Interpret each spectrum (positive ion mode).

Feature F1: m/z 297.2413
  [57.0700, 98] <C4H9+>
  [69.0698, 51] <C5H9+>
  [71.0854, 100] <C5H11+>
  [81.0697, 88] <C6H9+>
  [83.0853, 55] <C6H11+>
  [95.0852, 86] <C7H11+>
  [99.0802, 50] <C6H11O+>
  [109.1008, 46] <C8H13+>
  [257.2468, 63]
  [279.2310, 61] <C18H31O2+ (H2O lost)>
Result: Ion formula C18H33O3+; adduct and structure open. (p = 1.00). It comes off at 6 s.

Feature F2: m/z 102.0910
  [55.0544, 21] <C4H7+ (CH5NO lost)>
  [57.0336, 8] <C3H5O+ (C2H7N lost)>
  [57.0700, 47] <C4H9+ (CH3NO lost)>
  [59.0492, 8] <C3H7O+ (C2H5N lost)>
  [60.0445, 9] <C2H6NO+ (C3H6 lost)>
  [83.0489, 10]
  [84.0805, 17] <C5H10N+ (H2O lost)>
  [85.0281, 25]
  [85.0645, 8] <C5H9O+ (NH3 lost)>
  [102.0910, 100] <precursor>
Result: Ion formula C5H12NO+; adduct and structure open. (p = 1.00). It comes off at 6 s.

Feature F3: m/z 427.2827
  [69.0698, 34] <C5H9+>
  [81.0698, 28] <C6H9+>
  [95.0852, 32] <C7H11+>
  [107.0854, 24] <C8H11+>
  [135.1167, 22] <C10H15+>
  [161.1323, 31] <C12H17+>
  [213.1267, 37] <C15H17O+>
  [214.1066, 56]
  [349.2511, 80] <C25H33O+ (C2H6O3 lost)>
  [367.2619, 100] <C25H35O2+ (C2H4O2 lost)>
Result: Ion formula C27H39O4+; adduct and structure open. (p = 0.99). It comes off at 7 s.

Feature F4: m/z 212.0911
  [57.0700, 100] <C4H9+>
  [70.0650, 16] <C4H8N+>
  [81.0333, 20] <C5H5O+>
  [81.0697, 15] <C6H9+>
  [83.0852, 12] <C6H11+>
  [85.0645, 15] <C5H9O+>
  [95.0853, 14] <C7H11+>
  [128.0338, 13] <C5H6NO3+ (C5H8O lost)>
  [170.0806, 65] <C8H12NO3+ (C2H2O lost)>
  [212.0916, 17] <precursor>
Result: Ion formula C10H14NO4+; adduct and structure open. (p = 0.99). It comes off at 7 s.

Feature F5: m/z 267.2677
  [57.0700, 99] <C4H9+>
  [67.0541, 46] <C5H7+>
  [69.0697, 46] <C5H9+>
  [71.0854, 78] <C5H11+>
  [81.0696, 74] <C6H9+>
  [83.0853, 48] <C6H11+>
  [85.1009, 39] <C6H13+>
  [95.0852, 100] <C7H11+>
  [97.1009, 45] <C7H13+>
  [109.1009, 49] <C8H13+>
Result: Ion formula C18H35O+; adduct and structure open. (p = 1.00). It comes off at 8 s.

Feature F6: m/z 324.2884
  [62.0601, 100] <C2H8NO+>
  [67.0542, 10] <C5H7+>
  [69.0698, 11] <C5H9+>
  [81.0697, 20] <C6H9+>
  [95.0853, 19] <C7H11+>
  [97.1007, 9] <C7H13+>
  [109.1006, 10] <C8H13+>
  [165.0652, 29]
  [276.9944, 38]
  [324.2887, 12] <precursor>
Result: Level 3: NAE 18:2 | C20H37NO2 | [M+H]+. The chain is known only by its carbons and double bonds. It comes off at 8 s.

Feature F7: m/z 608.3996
  [58.0652, 18] <C3H8N+>
  [100.1118, 15] <C6H14N+>
  [114.0544, 27] <C5H8NO2+>
  [157.0962, 38] <C7H13N2O2+>
  [175.1071, 15] <C7H15N2O3+>
  [194.1168, 100] <C11H16NO2+>
  [368.2537, 13] <C19H34N3O4+>
  [453.3066, 64] <C23H41N4O5+>
  [481.3011, 42] <C24H41N4O6+>
  [608.3948, 22] <precursor>
Result: Ion C31H54N5O7+, likely [M+H]+ of C31H53N5O7; structure open. Likely class: Peptidomimetics. (p = 0.98). It comes off at 8 s.
Ranked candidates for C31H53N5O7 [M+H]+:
- 0.07 CCC(C)C1NC(=O)C2CCCN2C(=O)C(C(C)CC)OC(=O)CCNC(=O)C(C)N(C)C(=O)C(C(C)CC)N(C)C1=O
- 0.06 CCC(C)C1N=C(O)C2CCCN2C(=O)C(CC(C)C)OC(=O)CCN=C(O)C(C)N(C)C(=O)C(C(C)CC)N(C)C1=O
- 0.87 not listed

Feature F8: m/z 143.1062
  [55.0544, 100] <C4H7+ (C4H8O2 lost)>
  [69.0698, 79] <C5H9+ (C3H6O2 lost)>
  [73.0282, 82] <C3H5O2+ (C5H10 lost)>
  [83.0489, 54] <C5H7O+ (C3H8O lost)>
  [83.0853, 68] <C6H11+ (C2H4O2 lost)>
  [85.0281, 94] <C4H5O2+ (C4H10 lost)>
  [97.0645, 53] <C6H9O+ (C2H6O lost)>
  [97.1009, 63] <C7H13+ (CH2O2 lost)>
  [125.0230, 51]
  [143.1061, 75] <precursor>
Result: Formula only (level 4): ion C8H15O2+; adduct uncertain. It comes off at 8 s.

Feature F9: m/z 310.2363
  [55.0544, 7] <C4H7+>
  [67.0542, 20] <C5H7+>
  [69.0697, 9] <C5H9+>
  [71.0854, 7] <C5H11+>
  [81.0696, 20] <C6H9+>
  [95.0852, 10] <C7H11+>
  [97.1009, 8] <C7H13+>
  [292.2263, 33] <C18H30NO2+ (H2O lost)>
  [293.2079, 16]
  [310.2367, 100] <precursor>
Result: Ion formula C18H32NO3+; adduct and structure open. (p = 1.00). It comes off at 10 s.

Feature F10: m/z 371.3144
  [55.0543, 13] <C4H7+>
  [57.0700, 22] <C4H9+>
  [71.0854, 32] <C5H11+>
  [91.0572, 22]
  [97.1008, 19]
  [101.0594, 63] <C5H9O2+>
  [111.0437, 50] <C6H7O2+>
  [129.0542, 79] <C6H9O3+>
  [147.0647, 100] <C6H11O4+>
  [285.0096, 11]
Result: Tentative: Di(2-ethylhexyl) adipate (C22H42O4, [M+H]+), CCCCC(CC)COC(=O)CCCCC(=O)OCC(CC)CCCC, or a close isomer. It comes off at 10 s.

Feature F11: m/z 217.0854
  [73.0282, 8] <C3H5O2+>
  [109.1011, 8]
  [121.1008, 7]
  [161.0955, 12] <C11H13O+ (C2O2 lost)>
  [174.0670, 8] <C11H10O2+•>
  [174.1012, 9]
  [175.0745, 21] <C11H11O2+ (C2H2O lost)>
  [185.0591, 10] <C12H9O2+ (CH4O lost)>
  [189.0904, 20] <C12H13O2+ (CO lost)>
  [217.0851, 100] <precursor>
Result: Ion formula C13H13O3+; adduct and structure open. (p = 1.00). It comes off at 10 s.

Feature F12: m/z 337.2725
  [67.0542, 50] <C5H7+>
  [69.0697, 68] <C5H9+>
  [81.0696, 100] <C6H9+>
  [83.0852, 61] <C6H11+>
  [93.0695, 44] <C7H9+>
  [95.0852, 92] <C7H11+>
  [97.1009, 36] <C7H13+>
  [109.1005, 58] <C8H13+>
  [123.1163, 39]
  [337.2747, 42] <precursor>
Result: Ion formula C21H37O3+; adduct and structure open. (p = 1.00). It comes off at 11 s.

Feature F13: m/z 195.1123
  [55.0544, 37] <C4H7+>
  [59.0492, 7] <C3H7O+>
  [83.0489, 22] <C5H7O+>
  [95.0601, 58] <C5H7N2+>
  [101.0595, 100] <C5H9O2+ (C5H6N2 lost)>
  [102.0628, 3]
  [109.9584, 6]
  [176.1539, 6]
  [178.0856, 7] <C10H12NO2+ (NH3 lost)>
  [195.1123, 44] <precursor>
Result: Ion formula C10H15N2O2+; adduct and structure open. (p = 0.97). It comes off at 16 s.

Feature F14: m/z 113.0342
  [67.0541, 2]
  [69.0334, 9]
  [70.0286, 23] <C3H4NO+ (HNCO lost)>
  [72.9369, 1]
  [90.9473, 1]
  [95.0237, 2] <C4H3N2O+ (H2O lost)>
  [95.0489, 1]
  [96.0077, 14] <C4H2NO2+ (NH3 lost)>
  [96.0805, 1]
  [113.0341, 100] <precursor>
Result: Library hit: Uracil; C4H4N2O2; [M+H]+; O=c1cc[nH]c(=O)[nH]1. It comes off at 19 s.

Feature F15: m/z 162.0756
  [55.0180, 4] <C3H3O+>
  [72.0442, 17] <C3H6NO+ (C3H6O3 lost)>
  [74.0598, 8] <C3H8NO+ (C3H4O3 lost)>
  [90.0547, 18] <C3H8NO2+ (C3H4O2 lost)>
  [102.0546, 59] <C4H8NO2+ (C2H4O2 lost)>
  [116.0702, 6] <C5H10NO2+ (CH2O2 lost)>
  [126.0545, 18] <C6H8NO2+ (2 H2O lost)>
  [144.0651, 100] <C6H10NO3+ (H2O lost)>
  [145.0686, 5]
  [162.0770, 5] <precursor>
Result: Ion C6H12NO4+, likely [M+H]+ of C6H11NO4; structure open. (p = 0.91). It comes off at 19 s.

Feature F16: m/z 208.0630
  [56.0497, 7] <C3H6N+>
  [84.9595, 13]
  [98.0598, 31] <C5H8NO+>
  [101.0595, 10] <C5H9O2+>
  [106.0649, 11] <C7H8N+>
  [120.0804, 13]
  [143.9965, 7]
  [144.0651, 100] <C6H10NO3+ (CH4OS lost)>
  [148.0752, 16]
  [166.0526, 9] <C5H12NO3S+ (C2H2O lost)>
Result: Ion C7H14NO4S+, likely [M+H]+ of C7H13NO4S; structure open. (p = 0.95). It comes off at 20 s.
Ranked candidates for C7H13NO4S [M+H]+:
- 0.46 N-Acetylmethionine sulfoxide, CC(=O)NC(CCS(C)=O)C(=O)O
- 0.54 not listed

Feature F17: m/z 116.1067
  [57.0336, 9] <C3H5O+ (C3H9N lost)>
  [57.0700, 30] <C4H9+ (C2H5NO lost)>
  [69.0698, 4] <C5H9+ (CH5NO lost)>
  [70.0650, 15] <C4H8N+ (C2H6O lost)>
  [71.0490, 5] <C4H7O+ (C2H7N lost)>
  [72.0442, 3] <C3H6NO+ (C3H8 lost)>
  [74.0598, 4] <C3H8NO+ (C3H6 lost)>
  [98.0598, 5]
  [98.0962, 10] <C6H12N+ (H2O lost)>
  [116.1066, 100] <precursor>
Result: Ion formula C6H14NO+; adduct and structure open. (p = 1.00). It comes off at 22 s.

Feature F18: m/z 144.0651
  [55.0180, 26] <C3H3O+ (C3H7NO2 lost)>
  [72.0442, 63] <C3H6NO+ (C3H4O2 lost)>
  [90.0547, 51] <C3H8NO2+ (C3H2O lost)>
  [98.0598, 50] <C5H8NO+ (CH2O2 lost)>
  [99.0438, 48] <C5H7O2+ (CH3NO lost)>
  [102.0547, 100] <C4H8NO2+ (C2H2O lost)>
  [121.9658, 54]
  [122.0189, 61]
  [126.0546, 52] <C6H8NO2+ (H2O lost)>
  [144.0651, 76] <precursor>
Result: Ion formula C6H10NO3+; adduct and structure open. Possibly formed in the source. (p = 0.99). It comes off at 23 s.

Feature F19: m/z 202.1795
  [62.0601, 12] <C2H8NO+>
  [85.0645, 2] <C5H9O+>
  [86.0961, 21] <C5H12N+>
  [102.0910, 34] <C5H12NO+>
  [123.1166, 2]
  [139.0723, 13]
  [140.0772, 3]
  [151.0722, 11]
  [152.0771, 3]
  [202.1795, 100] <precursor>
Result: Ion formula C11H24NO2+; adduct and structure open. (p = 0.98). It comes off at 26 s.
Ranked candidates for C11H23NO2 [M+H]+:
- 0.19 4-Hydroxy-1-(2-hydroxyethyl)-2,2,6,6-tetramethylpiperidine, CC1(C)CC(O)CC(C)(C)N1CCO
- 0.81 not listed

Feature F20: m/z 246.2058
  [62.0601, 8] <C2H8NO+>
  [73.0282, 10] <C3H5O2+>
  [81.0697, 2] <C6H9+>
  [86.0961, 8] <C5H12N+>
  [102.0911, 37] <C5H12NO+>
  [106.0860, 8] <C4H12NO2+>
  [123.1164, 4]
  [146.1171, 14] <C7H16NO2+>
  [222.9738, 3]
  [246.2057, 100] <precursor>
Result: Ion formula C13H28NO3+; adduct and structure open. (p = 0.94). It comes off at 26 s.

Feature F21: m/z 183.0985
  [72.9369, 6]
  [84.0554, 4] <C3H6N3+ (C3H5N3O lost)>
  [113.9633, 30]
  [131.9738, 15]
  [139.0748, 4]
  [141.9582, 7]
  [151.0721, 100]
  [159.9686, 10]
  [165.0653, 4]
  [183.0998, 6] <precursor>
Result: Ion formula C6H11N6O+; adduct and structure open. Possibly formed in the source. (p = 0.91). It comes off at 27 s.

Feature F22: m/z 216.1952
  [72.0806, 5] <C4H10N+>
  [76.0755, 26] <C3H10NO+>
  [85.0645, 3] <C5H9O+>
  [116.1066, 46] <C6H14NO+>
  [123.1164, 2]
  [139.0723, 8]
  [140.0773, 2]
  [151.0722, 9]
  [152.0753, 4]
  [216.1952, 100] <precursor>
Result: Ion C12H26NO2+, likely [M+H]+ of C12H25NO2; structure open. (p = 0.96). It comes off at 28 s.
Ranked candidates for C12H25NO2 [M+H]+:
- 0.30 1-(2-hydroxypropyl)-2,2,6,6-tetramethylpiperidin-4-ol, CC(O)CN1C(C)(C)CC(O)CC1(C)C
- 0.08 1-(3-hydroxypropyl)-2,2,6,6-tetramethylpiperidin-4-ol, CC1(C)CC(O)CC(C)(C)N1CCCO (in silico)
- 0.04 1-(2-methoxyethyl)-2,2,6,6-tetramethylpiperidin-4-ol, COCCN1C(C)(C)CC(O)CC1(C)C
- 0.58 not listed

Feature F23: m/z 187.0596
  [57.0700, 13] <C4H9+>
  [81.0333, 2]
  [81.0697, 2]
  [85.0282, 7] <C4H5O2+>
  [102.0547, 9]
  [102.0911, 12]
  [141.0543, 40] <C7H9O3+ (CH2O2 lost)>
  [169.0490, 100] <C8H9O4+ (H2O lost)>
  [170.0526, 4]
  [187.0596, 21] <precursor>
Result: Ion C8H11O5+, likely [M+H]+ of C8H10O5; structure open. (p = 0.99). It comes off at 29 s.

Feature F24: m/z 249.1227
  [58.0653, 13] <C3H8N+>
  [127.0724, 9]
  [136.0615, 8]
  [147.0912, 16] <C9H11N2+>
  [148.0752, 14] <C9H10NO+>
  [177.1019, 41] <C10H13N2O+ (C3H4O2 lost)>
  [189.1018, 100] <C11H13N2O+ (C2H4O2 lost)>
  [190.0858, 7] <C11H12NO2+ (C2H5NO lost)>
  [192.1591, 11]
  [231.1124, 39] <C13H15N2O2+ (H2O lost)>
Result: Ion formula C13H17N2O3+; adduct and structure open. (p = 0.97). It comes off at 29 s.

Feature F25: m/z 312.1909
  [86.0598, 14] <C4H8NO+>
  [120.0805, 11] <C8H10N+>
  [166.0528, 11] <C11H6N2+•>
  [177.1019, 30] <C10H13N2O+>
  [189.1017, 88]
  [219.1124, 11] <C12H15N2O2+ (C3H11NO2 lost)>
  [231.1122, 100] <C13H15N2O2+ (C2H11NO2 lost)>
  [248.0022, 9]
  [249.1226, 27] <C13H17N2O3+ (C2H9NO lost)>
  [293.2106, 14]
Result: Ion C15H26N3O4+, likely [M+NH4]+ of C15H22N2O4; structure open. (p = 0.97). It comes off at 30 s.
Ranked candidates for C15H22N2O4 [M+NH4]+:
- 0.12 CCOC(c1ccc(NC(C)=O)cc1)C(CO)NC(C)=O (in silico)
- 0.88 not listed

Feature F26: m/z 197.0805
  [81.0697, 29] <C6H9+>
  [109.0645, 33] <C7H9O+ (C3H4O3 lost)>
  [125.0230, 46] <C6H5O3+ (C4H8O lost)>
  [125.0593, 29] <C7H9O2+ (C3H4O2 lost)>
  [137.0594, 80] <C8H9O2+ (C2H4O2 lost)>
  [139.0386, 33] <C7H7O3+ (C3H6O lost)>
  [142.0495, 41]
  [153.0905, 87] <C9H13O2+ (CO2 lost)>
  [181.0854, 41]
  [197.0804, 100] <precursor>
Result: Ion formula C10H13O4+; adduct and structure open. (p = 0.99). It comes off at 30 s.

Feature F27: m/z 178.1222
  [58.0653, 18] <C3H8N+>
  [91.0540, 8] <C7H7+ (C4H9NO lost)>
  [105.0696, 3] <C8H9+ (C3H7NO lost)>
  [119.0489, 39] <C8H7O+ (C3H9N lost)>
  [133.0645, 4] <C9H9O+ (C2H7N lost)>
  [150.0909, 9] <C9H12NO+ (C2H4 lost)>
  [160.0388, 3]
  [160.0751, 3]
  [161.0593, 6]
  [178.1221, 100] <precursor>
Result: Ion formula C11H16NO+; adduct and structure open. (p = 1.00). It comes off at 30 s.
Ranked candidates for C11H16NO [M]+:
- 0.16 (2-formylphenyl)methyl-trimethylazanium, C[N+](C)(C)Cc1ccccc1C=O
- 0.09 trimethyl(phenacyl)azanium, C[N+](C)(C)CC(=O)c1ccccc1
- 0.06 (3-formylphenyl)methyl-trimethylazanium, C[N+](C)(C)Cc1cccc(C=O)c1
- 0.69 not listed

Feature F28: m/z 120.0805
  [65.0385, 2] <C5H5+ (C3H5N lost)>
  [79.0541, 1] <C6H7+ (C2H3N lost)>
  [91.0539, 3] <C7H7+ (CH3N lost)>
  [92.0492, 10] <C6H6N+ (C2H4 lost)>
  [93.0697, 9] <C7H9+ (HCN lost)>
  [95.0488, 1]
  [103.0540, 19] <C8H7+ (NH3 lost)>
  [104.0571, 1]
  [118.0646, 1]
  [120.0805, 100] <precursor>
Result: Ion formula C8H10N+; adduct and structure open. (p = 1.00). It comes off at 31 s.

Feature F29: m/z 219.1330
  [60.0445, 100] <C2H6NO+>
  [80.0260, 15]
  [86.0962, 58] <C5H12N+>
  [90.0547, 39] <C3H8NO2+>
  [120.0571, 44]
  [132.1015, 94] <C6H14NO2+ (C3H5NO2 lost)>
  [173.1279, 62] <C8H17N2O2+ (CH2O2 lost)>
  [191.0697, 13]
  [202.1072, 14] <C9H16NO4+ (NH3 lost)>
  [219.1330, 26] <precursor>
Result: Level 3: C9H18N2O4 | [M+H]+ | Serylleucine or isomer | CC(C)CC(NC(=O)C(N)CO)C(=O)O. It comes off at 34 s.

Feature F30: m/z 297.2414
  [67.0542, 54] <C5H7+>
  [69.0699, 39] <C5H9+>
  [71.0854, 71] <C5H11+>
  [81.0697, 100] <C6H9+>
  [83.0853, 43] <C6H11+>
  [95.0852, 96] <C7H11+>
  [99.0802, 70] <C6H11O+>
  [109.1010, 51] <C8H13+>
  [279.1560, 50]
  [279.2309, 97] <C18H31O2+ (H2O lost)>
Result: Ion formula C18H33O3+; adduct and structure open. (p = 1.00). It comes off at 34 s.

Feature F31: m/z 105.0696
  [53.0388, 2] <C4H5+ (C4H4 lost)>
  [58.0653, 2]
  [79.0541, 21] <C6H7+ (C2H2 lost)>
  [80.0572, 1]
  [87.0438, 1]
  [95.0489, 7]
  [103.0540, 15]
  [105.0696, 100] <precursor>
Result: Ion formula C8H9+; adduct and structure open. (p = 1.00). It comes off at 36 s.

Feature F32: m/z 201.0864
  [127.0862, 9] <C6H11N2O+ (C2H2O3 lost)>
  [131.9739, 14]
  [139.0726, 10]
  [139.0862, 23] <C7H11N2O+ (CH2O3 lost)>
  [140.0701, 19] <C7H10NO2+ (CH3NO2 lost)>
  [149.9844, 9]
  [155.0811, 100] <C7H11N2O2+ (CH2O2 lost)>
  [165.0907, 8]
  [177.9794, 10]
  [183.0760, 74] <C8H11N2O3+ (H2O lost)>
Result: Ion C8H13N2O4+, likely [M+H]+ of C8H12N2O4; structure open. (p = 0.76). It comes off at 37 s.

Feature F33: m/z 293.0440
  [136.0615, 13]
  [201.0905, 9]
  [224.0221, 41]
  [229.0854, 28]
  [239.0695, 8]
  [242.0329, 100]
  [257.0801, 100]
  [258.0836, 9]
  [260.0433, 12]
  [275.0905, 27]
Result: No confident match or formula. It comes off at 37 s.

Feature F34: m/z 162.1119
  [58.0652, 21] <C3H8N+>
  [76.0755, 8] <C3H10NO+ (C4H6O2 lost)>
  [84.9595, 4]
  [86.0598, 100] <C4H8NO+ (C3H8O2 lost)>
  [105.0696, 10]
  [116.9658, 14]
  [138.9856, 5]
  [139.0723, 6]
  [139.9818, 44]
  [140.0293, 9]
Result: Ion formula C7H16NO3+; adduct and structure open. (p = 0.99). It comes off at 39 s.

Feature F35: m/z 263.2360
  [67.0542, 33] <C5H7+>
  [81.0697, 57] <C6H9+>
  [95.0853, 61] <C7H11+>
  [109.1010, 46] <C8H13+>
  [123.1165, 26]
  [133.1008, 24] <C10H13+>
  [217.0499, 25]
  [239.9947, 49]
  [245.2256, 55] <C18H29+ (H2O lost)>
  [263.2362, 100] <precursor>
Result: Ion formula C18H31O+; adduct and structure open. (p = 1.00). It comes off at 39 s.

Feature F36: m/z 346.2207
  [62.0601, 5] <C2H8NO+>
  [81.0696, 7] <C6H9+>
  [102.0911, 93] <C5H12NO+>
  [123.1165, 18]
  [128.1064, 4] <C7H14NO+>
  [145.0494, 5] <C6H9O4+>
  [189.0753, 5] <C8H13O5+>
  [206.1014, 9] <C8H16NO5+>
  [246.1330, 33] <C11H20NO5+>
  [346.2213, 100] <precursor>
Result: Ion C17H32NO6+, likely [M+H]+ of C17H31NO6; structure open. (p = 0.99). It comes off at 40 s.
Ranked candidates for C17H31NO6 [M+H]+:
- 0.16 CC1(C)CC(O)CC(C)(C)N1CCOC(=O)CCC(=O)OCCO (in silico)
- 0.03 COC(=O)CC(OCCN1C(C)(C)CC(O)CC1(C)C)C(=O)OC
- 0.81 not listed

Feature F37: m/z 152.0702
  [79.0540, 5] <C6H7+ (C2H3NO2 lost)>
  [109.0758, 18]
  [110.0597, 100] <C6H8NO+ (C2H2O lost)>
  [111.0438, 5] <C6H7O2+ (C2H3N lost)>
  [111.9680, 6]
  [125.0596, 5] <C7H9O2+ (HCN lost)>
  [125.0706, 27]
  [135.0439, 6] <C8H7O2+ (NH3 lost)>
  [136.0390, 29] <C7H6NO2+ (CH4 lost)>
  [152.0701, 93] <precursor>
Result: Ion formula C8H10NO2+; adduct and structure open. (p = 1.00). It comes off at 41 s.
Ranked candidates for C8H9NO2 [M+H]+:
- 0.19 Acetaminophen, CC(=O)Nc1ccc(O)cc1
- 0.05 1-(4-amino-2-hydroxyphenyl)ethanone, CC(=O)c1ccc(N)cc1O
- 0.04 3-Acetamidophenol, CC(=O)Nc1cccc(O)c1
- 0.72 not listed

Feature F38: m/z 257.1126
  [70.0287, 6] <C3H4NO+>
  [100.0754, 100] <C5H10NO+>
  [112.0390, 11] <C5H6NO2+>
  [156.0109, 26]
  [179.0810, 6] <C9H11N2O2+ (C2H6O3 lost)>
  [180.0651, 14] <C9H10NO3+ (C2H7NO2 lost)>
  [197.0923, 6] <C9H13N2O3+ (C2H4O2 lost)>
  [198.0215, 13]
  [211.1072, 8] <C10H15N2O3+ (CH2O2 lost)>
  [239.1023, 8] <C11H15N2O4+ (H2O lost)>
Result: Ion C11H17N2O5+, likely [M+H]+ of C11H16N2O5; structure open. (p = 0.74). It comes off at 41 s.
Ranked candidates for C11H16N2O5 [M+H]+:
- 0.10 CC(=O)NC(CC(=O)O)C(=O)N1CCCC1C=O (in silico)
- 0.90 not listed

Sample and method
Species: Alternaria
MS platform: Q Exactive
Time: 3 weeks
Material: fungal culture extract
Method: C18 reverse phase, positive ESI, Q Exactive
Extract: ethyl acetate
Data set: Chemical and Genetic Fungal Diversity
Keywords: LCMS, ALTERNARIA
